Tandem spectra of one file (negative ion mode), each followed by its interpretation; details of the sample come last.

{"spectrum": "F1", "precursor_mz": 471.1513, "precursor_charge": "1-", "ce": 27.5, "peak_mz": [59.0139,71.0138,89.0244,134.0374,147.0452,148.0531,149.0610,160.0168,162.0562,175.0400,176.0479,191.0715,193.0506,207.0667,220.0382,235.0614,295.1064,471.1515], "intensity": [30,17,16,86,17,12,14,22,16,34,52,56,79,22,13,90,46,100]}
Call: C21H27O12-; most likely C21H28O12 as [M-H]-. No structure assigned. Estimated probability 0.98.
Peak assignments: 59.0139 C2H3O2- | 71.0138 C3H3O2- | 89.0244 C3H5O3- | 134.0374 C8H6O2-• | 147.0452 C9H7O2- | 148.0531 C9H8O2-• | 149.0610 C9H9O2- | 175.0400 C10H7O3- | 176.0479 C10H8O3-• | 191.0715 C11H11O3- | 193.0506 C10H9O4- | 207.0667 C11H11O4- | 220.0382 C11H8O5-• | 235.0614 C12H11O5- | 471.1515 C21H27O12- precursor

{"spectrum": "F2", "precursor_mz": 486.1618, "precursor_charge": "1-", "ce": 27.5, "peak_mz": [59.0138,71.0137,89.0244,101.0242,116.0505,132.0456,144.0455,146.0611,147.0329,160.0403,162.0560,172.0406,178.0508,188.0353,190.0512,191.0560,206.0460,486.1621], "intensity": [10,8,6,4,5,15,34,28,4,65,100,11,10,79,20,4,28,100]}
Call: Tentative composition C21H28NO12-. Estimated probability 0.82.
Peak assignments: 59.0138 C2H3O2- | 71.0137 C3H3O2- | 89.0244 C3H5O3- | 101.0242 C4H5O3- | 116.0505 C8H6N- | 132.0456 C8H6NO- | 144.0455 C9H6NO- | 146.0611 C9H8NO- | 160.0403 C9H6NO2- | 162.0560 C9H8NO2- | 172.0406 C10H6NO2- | 178.0508 C9H8NO3- | 188.0353 C10H6NO3- | 190.0512 C10H8NO3- | 206.0460 C10H8NO4- | 486.1621 C21H28NO12- precursor

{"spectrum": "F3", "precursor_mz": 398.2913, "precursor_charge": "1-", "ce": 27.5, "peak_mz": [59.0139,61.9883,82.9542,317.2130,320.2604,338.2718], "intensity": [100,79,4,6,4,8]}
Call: Ion formula C22H40NO5-; adduct and structure open. Estimated probability 0.99.
Peak assignments: 59.0139 C2H3O2-

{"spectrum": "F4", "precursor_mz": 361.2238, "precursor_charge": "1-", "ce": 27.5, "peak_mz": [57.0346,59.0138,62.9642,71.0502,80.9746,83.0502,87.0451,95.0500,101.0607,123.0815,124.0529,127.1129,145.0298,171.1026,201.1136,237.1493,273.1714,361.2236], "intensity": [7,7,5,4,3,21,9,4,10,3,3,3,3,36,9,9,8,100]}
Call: C18H33O7-; most likely C18H34O7 as [M-H]-. No structure assigned. Estimated probability 0.95.
Peak assignments: 57.0346 C3H5O- | 59.0138 C2H3O2- | 71.0502 C4H7O- | 83.0502 C5H7O- | 87.0451 C4H7O2- | 95.0500 C6H7O- | 101.0607 C5H9O2- | 123.0815 C8H11O- | 127.1129 C8H15O- | 145.0298 C9H5O2- | 171.1026 C9H15O3- | 201.1136 C10H17O4- | 361.2236 C18H33O7- precursor

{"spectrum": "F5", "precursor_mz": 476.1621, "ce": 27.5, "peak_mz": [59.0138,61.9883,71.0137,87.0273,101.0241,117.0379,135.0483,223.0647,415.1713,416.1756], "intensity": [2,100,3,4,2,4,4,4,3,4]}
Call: Unknown.

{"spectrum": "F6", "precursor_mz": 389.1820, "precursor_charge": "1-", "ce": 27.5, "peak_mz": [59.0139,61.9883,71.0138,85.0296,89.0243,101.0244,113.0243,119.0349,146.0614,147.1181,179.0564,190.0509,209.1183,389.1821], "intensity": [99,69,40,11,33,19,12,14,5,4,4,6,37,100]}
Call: Ion formula C18H29O9-; adduct and structure open. Estimated probability 1.00.
Peak assignments: 59.0139 C2H3O2- | 71.0138 C3H3O2- | 85.0296 C4H5O2- | 89.0243 C3H5O3- | 101.0244 C4H5O3- | 113.0243 C5H5O3- | 119.0349 C4H7O4- | 179.0564 C6H11O6- | 209.1183 C12H17O3- | 389.1821 C18H29O9- precursor

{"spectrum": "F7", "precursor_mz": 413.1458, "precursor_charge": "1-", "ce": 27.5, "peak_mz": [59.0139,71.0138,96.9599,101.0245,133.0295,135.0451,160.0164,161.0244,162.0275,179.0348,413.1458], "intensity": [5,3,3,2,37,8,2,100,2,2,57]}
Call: C19H25O10-; most likely C19H26O10 as [M-H]-. No structure assigned. Estimated probability 0.99.
Peak assignments: 59.0139 C2H3O2- | 133.0295 C8H5O2- | 135.0451 C8H7O2- | 161.0244 C9H5O3- | 413.1458 C19H25O10- precursor
Candidates for C19H26O10 [M-H]-, with the chance of each: 0.06 CC(CCO)OC1OC(COC(=O)C=Cc2ccc(O)c(O)c2)C(O)C(O)C1O (in silico) | 0.05 CC(O)C(C)OC1OC(COC(=O)C=Cc2ccc(O)c(O)c2)C(O)C(O)C1O (in silico) | 0.89 something else

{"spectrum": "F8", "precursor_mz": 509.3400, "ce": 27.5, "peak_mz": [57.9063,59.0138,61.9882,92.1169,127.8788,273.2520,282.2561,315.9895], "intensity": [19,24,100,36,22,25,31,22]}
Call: Not annotated.

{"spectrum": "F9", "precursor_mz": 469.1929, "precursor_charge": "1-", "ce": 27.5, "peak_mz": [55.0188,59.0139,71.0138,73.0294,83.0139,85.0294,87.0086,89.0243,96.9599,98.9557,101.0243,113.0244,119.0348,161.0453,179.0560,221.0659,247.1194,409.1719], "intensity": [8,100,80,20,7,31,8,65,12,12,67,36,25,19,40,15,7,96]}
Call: Ion formula C19H33O13-; adduct and structure open. Estimated probability 0.98.
Peak assignments: 55.0188 C3H3O- | 59.0139 C2H3O2- | 71.0138 C3H3O2- | 73.0294 C3H5O2- | 83.0139 C4H3O2- | 85.0294 C4H5O2- | 87.0086 C3H3O3- | 89.0243 C3H5O3- | 101.0243 C4H5O3- | 113.0244 C5H5O3- | 119.0348 C4H7O4- | 161.0453 C6H9O5- | 179.0560 C6H11O6- | 221.0659 C8H13O7- | 409.1719 C17H29O11-

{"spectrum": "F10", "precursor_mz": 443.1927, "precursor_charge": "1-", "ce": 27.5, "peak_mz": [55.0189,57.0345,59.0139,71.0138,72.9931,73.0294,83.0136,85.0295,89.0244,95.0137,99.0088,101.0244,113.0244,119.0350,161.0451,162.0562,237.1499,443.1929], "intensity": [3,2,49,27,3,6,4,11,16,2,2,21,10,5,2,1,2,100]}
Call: C21H31O10-; most likely C21H32O10 as [M-H]-. No structure assigned. Estimated probability 0.98.
Peak assignments: 55.0189 C3H3O- | 57.0345 C3H5O- | 59.0139 C2H3O2- | 71.0138 C3H3O2- | 72.9931 C2HO3- | 73.0294 C3H5O2- | 83.0136 C4H3O2- | 85.0295 C4H5O2- | 89.0244 C3H5O3- | 95.0137 C5H3O2- | 99.0088 C4H3O3- | 101.0244 C4H5O3- | 113.0244 C5H5O3- | 119.0350 C4H7O4- | 443.1929 C21H31O10- precursor
Candidates for C21H32O10 [M-H]-, with the chance of each: 0.16 dihydrophaseic acid 4-O-glucoside, CC(C=CC1(O)C2(C)COC1(C)CC(OC1OC(CO)C(O)C(O)C1O)C2)=CC(=O)O | 0.84 something else

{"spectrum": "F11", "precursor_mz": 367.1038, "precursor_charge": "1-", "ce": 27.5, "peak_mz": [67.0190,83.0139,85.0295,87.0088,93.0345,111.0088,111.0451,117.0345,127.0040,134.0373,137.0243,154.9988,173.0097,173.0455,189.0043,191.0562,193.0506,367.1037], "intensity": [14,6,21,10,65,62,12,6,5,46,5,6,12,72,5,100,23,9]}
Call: C17H20O9, [M-H]-: 3-O-Feruloylquinic acid or an isomer (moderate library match). COc1cc(C=CC(=O)OC2CC(O)(C(=O)O)CC(O)C2O)ccc1O.
Peak assignments: 67.0190 C4H3O- | 85.0295 C4H5O2- | 87.0088 C3H3O3- | 93.0345 C6H5O- | 111.0451 C6H7O2- | 117.0345 C8H5O- | 134.0373 C8H6O2-• | 137.0243 C7H5O3- | 173.0455 C7H9O5- | 191.0562 C7H11O6- | 193.0506 C10H9O4- | 367.1037 C17H19O9- precursor

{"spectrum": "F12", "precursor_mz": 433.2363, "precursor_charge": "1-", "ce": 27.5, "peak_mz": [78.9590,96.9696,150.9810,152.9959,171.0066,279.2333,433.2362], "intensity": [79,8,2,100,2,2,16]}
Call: C21H38O7P-; most likely C21H39O7P as [M-H]-. No structure assigned. Likely class: Glycerophospholipids. Estimated probability 1.00.
Peak assignments: 78.9590 O3P- | 96.9696 H2O4P- | 152.9959 C3H6O5P- | 433.2362 C21H38O7P- precursor

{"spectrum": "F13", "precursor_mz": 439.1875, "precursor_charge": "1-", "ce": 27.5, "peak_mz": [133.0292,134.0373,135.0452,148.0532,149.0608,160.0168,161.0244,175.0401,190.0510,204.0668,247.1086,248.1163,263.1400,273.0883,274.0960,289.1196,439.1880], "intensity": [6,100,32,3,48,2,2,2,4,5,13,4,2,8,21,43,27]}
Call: Ion formula C24H27N2O6-; adduct and structure open. Estimated probability 1.00.
Peak assignments: 133.0292 C8H5O2- | 134.0373 C8H6O2-• | 135.0452 C8H7O2- | 149.0608 C9H9O2- | 204.0668 C11H10NO3- | 247.1086 C13H15N2O3- | 273.0883 C14H13N2O4- | 274.0960 C14H14N2O4-• | 289.1196 C15H17N2O4- | 439.1880 C24H27N2O6- precursor

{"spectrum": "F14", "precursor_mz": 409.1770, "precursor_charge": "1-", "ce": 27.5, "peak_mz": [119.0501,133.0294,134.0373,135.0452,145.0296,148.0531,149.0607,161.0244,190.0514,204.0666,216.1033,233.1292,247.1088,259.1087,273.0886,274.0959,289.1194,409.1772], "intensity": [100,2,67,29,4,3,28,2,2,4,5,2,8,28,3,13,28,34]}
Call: Ion formula C23H25N2O5-; adduct and structure open. Estimated probability 1.00.
Peak assignments: 119.0501 C8H7O- | 134.0373 C8H6O2-• | 135.0452 C8H7O2- | 145.0296 C9H5O2- | 149.0607 C9H9O2- | 204.0666 C11H10NO3- | 216.1033 C13H14NO2- | 247.1088 C13H15N2O3- | 259.1087 C14H15N2O3- | 274.0959 C14H14N2O4-• | 289.1194 C15H17N2O4- | 409.1772 C23H25N2O5- precursor

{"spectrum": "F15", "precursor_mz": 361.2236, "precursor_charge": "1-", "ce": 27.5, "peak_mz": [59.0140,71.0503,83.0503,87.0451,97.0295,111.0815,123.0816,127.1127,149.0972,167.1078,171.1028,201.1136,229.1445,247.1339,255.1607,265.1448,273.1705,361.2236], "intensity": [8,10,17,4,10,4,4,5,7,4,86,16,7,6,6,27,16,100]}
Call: C18H33O7-; most likely C18H34O7 as [M-H]-. No structure assigned. Estimated probability 0.92.
Peak assignments: 59.0140 C2H3O2- | 71.0503 C4H7O- | 83.0503 C5H7O- | 87.0451 C4H7O2- | 97.0295 C5H5O2- | 111.0815 C7H11O- | 123.0816 C8H11O- | 127.1127 C8H15O- | 149.0972 C10H13O- | 167.1078 C10H15O2- | 171.1028 C9H15O3- | 201.1136 C10H17O4- | 229.1445 C12H21O4- | 247.1339 C15H19O3- | 255.1607 C14H23O4- | 265.1448 C15H21O4- | 273.1705 C14H25O5- | 361.2236 C18H33O7- precursor

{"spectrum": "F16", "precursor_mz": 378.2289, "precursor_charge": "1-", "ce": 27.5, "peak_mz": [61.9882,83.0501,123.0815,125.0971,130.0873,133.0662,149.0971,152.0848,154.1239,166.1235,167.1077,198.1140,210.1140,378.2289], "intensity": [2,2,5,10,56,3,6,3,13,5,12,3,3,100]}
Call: Tentative composition C21H32NO5-. Estimated probability 0.81.
Peak assignments: 83.0501 C5H7O- | 123.0815 C8H11O- | 125.0971 C8H13O- | 130.0873 C6H12NO2- | 133.0662 C9H9O- | 149.0971 C10H13O- | 154.1239 C9H16NO- | 166.1235 C10H16NO- | 167.1077 C10H15O2- | 198.1140 C10H16NO3- | 210.1140 C11H16NO3- | 378.2289 C21H32NO5- precursor

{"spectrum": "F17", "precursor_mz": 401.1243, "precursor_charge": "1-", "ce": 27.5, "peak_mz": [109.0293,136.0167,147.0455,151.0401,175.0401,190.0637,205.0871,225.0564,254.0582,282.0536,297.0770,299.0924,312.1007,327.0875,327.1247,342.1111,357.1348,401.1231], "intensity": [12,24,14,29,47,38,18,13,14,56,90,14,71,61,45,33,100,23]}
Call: Ion formula C21H21O8-; adduct and structure open. Estimated probability 1.00.
Peak assignments: 109.0293 C6H5O2- | 136.0167 C7H4O3-• | 147.0455 C9H7O2- | 151.0401 C8H7O3- | 175.0401 C10H7O3- | 190.0637 C11H10O3-• | 205.0871 C12H13O3- | 254.0582 C15H10O4-• | 282.0536 C16H10O5-• | 297.0770 C17H13O5- | 299.0924 C17H15O5- | 312.1007 C18H16O5-• | 327.0875 C18H15O6- | 342.1111 C19H18O6-• | 357.1348 C20H21O6- | 401.1231 C21H21O8- precursor

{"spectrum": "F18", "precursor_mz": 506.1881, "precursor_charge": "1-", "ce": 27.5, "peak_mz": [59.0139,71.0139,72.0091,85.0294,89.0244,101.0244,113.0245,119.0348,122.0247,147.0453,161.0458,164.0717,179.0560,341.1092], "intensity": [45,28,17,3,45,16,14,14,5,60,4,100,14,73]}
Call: Level 4: C21H32NO13-.
Peak assignments: 59.0139 C2H3O2- | 71.0139 C3H3O2- | 72.0091 C2H2NO2- | 89.0244 C3H5O3- | 101.0244 C4H5O3- | 113.0245 C5H5O3- | 119.0348 C4H7O4- | 122.0247 C6H4NO2- | 147.0453 C9H7O2- | 164.0717 C9H10NO2- | 179.0560 C6H11O6- | 341.1092 C12H21O11-

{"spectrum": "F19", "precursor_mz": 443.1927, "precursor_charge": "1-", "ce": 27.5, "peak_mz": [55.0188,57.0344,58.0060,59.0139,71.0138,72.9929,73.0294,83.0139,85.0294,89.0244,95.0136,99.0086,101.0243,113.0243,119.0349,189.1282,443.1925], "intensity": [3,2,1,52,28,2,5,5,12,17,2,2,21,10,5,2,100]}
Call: C21H31O10-; most likely C21H32O10 as [M-H]-. No structure assigned. Estimated probability 0.98.
Peak assignments: 55.0188 C3H3O- | 57.0344 C3H5O- | 59.0139 C2H3O2- | 71.0138 C3H3O2- | 73.0294 C3H5O2- | 83.0139 C4H3O2- | 85.0294 C4H5O2- | 89.0244 C3H5O3- | 95.0136 C5H3O2- | 101.0243 C4H5O3- | 113.0243 C5H5O3- | 119.0349 C4H7O4- | 443.1925 C21H31O10- precursor
Candidates for C21H32O10 [M-H]-, with the chance of each: 0.16 dihydrophaseic acid 4-O-glucoside, CC(C=CC1(O)C2(C)COC1(C)CC(OC1OC(CO)C(O)C(O)C1O)C2)=CC(=O)O | 0.84 something else

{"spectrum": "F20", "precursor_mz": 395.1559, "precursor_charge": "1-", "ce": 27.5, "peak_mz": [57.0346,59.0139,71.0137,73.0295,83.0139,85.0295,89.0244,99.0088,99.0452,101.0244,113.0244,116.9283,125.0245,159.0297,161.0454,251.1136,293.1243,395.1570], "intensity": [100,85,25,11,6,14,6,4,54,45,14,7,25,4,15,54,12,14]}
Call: Ion formula C16H27O11-; adduct and structure open. Estimated probability 1.00.
Peak assignments: 57.0346 C3H5O- | 59.0139 C2H3O2- | 71.0137 C3H3O2- | 73.0295 C3H5O2- | 83.0139 C4H3O2- | 85.0295 C4H5O2- | 89.0244 C3H5O3- | 99.0088 C4H3O3- | 99.0452 C5H7O2- | 101.0244 C4H5O3- | 113.0244 C5H5O3- | 125.0245 C6H5O3- | 159.0297 C6H7O5- | 161.0454 C6H9O5- | 251.1136 C10H19O7- | 293.1243 C12H21O8- | 395.1570 C16H27O11- precursor

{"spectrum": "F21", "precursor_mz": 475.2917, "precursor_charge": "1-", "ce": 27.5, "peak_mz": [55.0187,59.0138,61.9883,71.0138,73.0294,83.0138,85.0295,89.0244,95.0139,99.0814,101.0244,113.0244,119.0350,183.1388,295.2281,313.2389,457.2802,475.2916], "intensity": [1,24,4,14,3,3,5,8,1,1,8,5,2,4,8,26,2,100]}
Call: Ion formula C24H43O9-; adduct and structure open. Estimated probability 0.99.
Peak assignments: 59.0138 C2H3O2- | 71.0138 C3H3O2- | 73.0294 C3H5O2- | 83.0138 C4H3O2- | 85.0295 C4H5O2- | 89.0244 C3H5O3- | 101.0244 C4H5O3- | 113.0244 C5H5O3- | 119.0350 C4H7O4- | 183.1388 C11H19O2- | 295.2281 C18H31O3- | 313.2389 C18H33O4- | 457.2802 C24H41O8- | 475.2916 C24H43O9- precursor

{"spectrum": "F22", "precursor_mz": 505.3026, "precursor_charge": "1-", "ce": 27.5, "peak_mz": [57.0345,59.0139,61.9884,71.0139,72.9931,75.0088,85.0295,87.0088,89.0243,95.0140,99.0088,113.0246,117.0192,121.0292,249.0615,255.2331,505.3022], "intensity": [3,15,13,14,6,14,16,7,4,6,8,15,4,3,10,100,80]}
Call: Ion formula C25H45O10-; adduct and structure open. Estimated probability 0.99.
Peak assignments: 59.0139 C2H3O2- | 71.0139 C3H3O2- | 72.9931 C2HO3- | 75.0088 C2H3O3- | 85.0295 C4H5O2- | 87.0088 C3H3O3- | 89.0243 C3H5O3- | 95.0140 C5H3O2- | 99.0088 C4H3O3- | 113.0246 C5H5O3- | 249.0615 C9H13O8- | 255.2331 C16H31O2- | 505.3022 C25H45O10- precursor

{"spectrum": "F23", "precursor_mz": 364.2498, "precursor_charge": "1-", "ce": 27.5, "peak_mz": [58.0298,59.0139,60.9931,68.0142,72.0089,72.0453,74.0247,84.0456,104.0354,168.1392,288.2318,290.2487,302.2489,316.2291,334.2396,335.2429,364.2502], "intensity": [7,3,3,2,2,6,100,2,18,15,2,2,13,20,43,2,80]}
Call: Ion formula C21H34NO4-; adduct and structure open. Estimated probability 1.00.
Peak assignments: 58.0298 C2H4NO- | 72.0453 C3H6NO- | 74.0247 C2H4NO2- | 104.0354 C3H6NO3- | 168.1392 C10H18NO- | 302.2489 C20H32NO- | 364.2502 C21H34NO4- precursor

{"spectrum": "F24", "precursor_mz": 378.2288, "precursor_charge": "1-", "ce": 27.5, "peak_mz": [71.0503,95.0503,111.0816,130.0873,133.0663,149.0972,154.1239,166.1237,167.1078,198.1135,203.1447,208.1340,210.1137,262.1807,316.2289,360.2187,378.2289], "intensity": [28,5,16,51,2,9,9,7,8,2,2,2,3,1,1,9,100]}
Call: Ion formula C21H32NO5-; adduct and structure open. Estimated probability 0.99.
Peak assignments: 71.0503 C4H7O- | 95.0503 C6H7O- | 111.0816 C7H11O- | 130.0873 C6H12NO2- | 149.0972 C10H13O- | 154.1239 C9H16NO- | 166.1237 C10H16NO- | 167.1078 C10H15O2- | 198.1135 C10H16NO3- | 208.1340 C12H18NO2- | 210.1137 C11H16NO3- | 360.2187 C21H30NO4- | 378.2289 C21H32NO5- precursor

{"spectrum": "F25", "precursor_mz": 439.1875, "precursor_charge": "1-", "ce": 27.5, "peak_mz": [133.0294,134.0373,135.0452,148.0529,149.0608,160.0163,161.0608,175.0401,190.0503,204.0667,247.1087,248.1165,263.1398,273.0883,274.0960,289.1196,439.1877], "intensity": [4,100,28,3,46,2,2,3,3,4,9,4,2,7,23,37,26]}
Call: Ion formula C24H27N2O6-; adduct and structure open. Likely class: Cinnamic acids and derivatives. Estimated probability 1.00.
Peak assignments: 133.0294 C8H5O2- | 134.0373 C8H6O2-• | 135.0452 C8H7O2- | 149.0608 C9H9O2- | 247.1087 C13H15N2O3- | 273.0883 C14H13N2O4- | 274.0960 C14H14N2O4-• | 289.1196 C15H17N2O4- | 439.1877 C24H27N2O6- precursor

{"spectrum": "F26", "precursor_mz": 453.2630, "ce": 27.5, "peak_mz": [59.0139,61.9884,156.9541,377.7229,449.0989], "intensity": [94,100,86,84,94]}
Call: No confident match or formula.

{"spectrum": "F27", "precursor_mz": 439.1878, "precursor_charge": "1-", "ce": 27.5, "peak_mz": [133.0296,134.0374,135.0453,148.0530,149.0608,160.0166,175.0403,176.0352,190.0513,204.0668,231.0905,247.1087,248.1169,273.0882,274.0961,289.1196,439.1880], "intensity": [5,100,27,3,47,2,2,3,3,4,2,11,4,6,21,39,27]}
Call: Ion formula C24H27N2O6-; adduct and structure open. Likely class: Cinnamic acids and derivatives. Estimated probability 1.00.
Peak assignments: 133.0296 C8H5O2- | 134.0374 C8H6O2-• | 135.0453 C8H7O2- | 149.0608 C9H9O2- | 247.1087 C13H15N2O3- | 273.0882 C14H13N2O4- | 274.0961 C14H14N2O4-• | 289.1196 C15H17N2O4- | 439.1880 C24H27N2O6- precursor

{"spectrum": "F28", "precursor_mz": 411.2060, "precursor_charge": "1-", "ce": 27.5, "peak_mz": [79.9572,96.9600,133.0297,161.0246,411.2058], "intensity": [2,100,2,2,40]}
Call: Ion formula C18H35O8S-; adduct and structure open. Estimated probability 0.94.
Peak assignments: 96.9600 HO4S- | 411.2058 C18H35O8S- precursor

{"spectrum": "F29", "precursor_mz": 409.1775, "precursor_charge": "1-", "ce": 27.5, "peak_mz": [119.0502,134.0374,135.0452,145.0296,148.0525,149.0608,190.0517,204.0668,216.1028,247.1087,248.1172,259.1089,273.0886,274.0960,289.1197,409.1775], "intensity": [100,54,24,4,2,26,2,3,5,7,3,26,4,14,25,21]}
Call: Ion formula C23H25N2O5-; adduct and structure open. Estimated probability 1.00.
Peak assignments: 119.0502 C8H7O- | 134.0374 C8H6O2-• | 135.0452 C8H7O2- | 149.0608 C9H9O2- | 216.1028 C13H14NO2- | 247.1087 C13H15N2O3- | 259.1089 C14H15N2O3- | 273.0886 C14H13N2O4- | 274.0960 C14H14N2O4-• | 289.1197 C15H17N2O4- | 409.1775 C23H25N2O5- precursor

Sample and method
Study organism: Zea mays
MS platform: Q Exactive
Data set: Reference metabolome of Zea mays, several tissues, redundant spectra removed
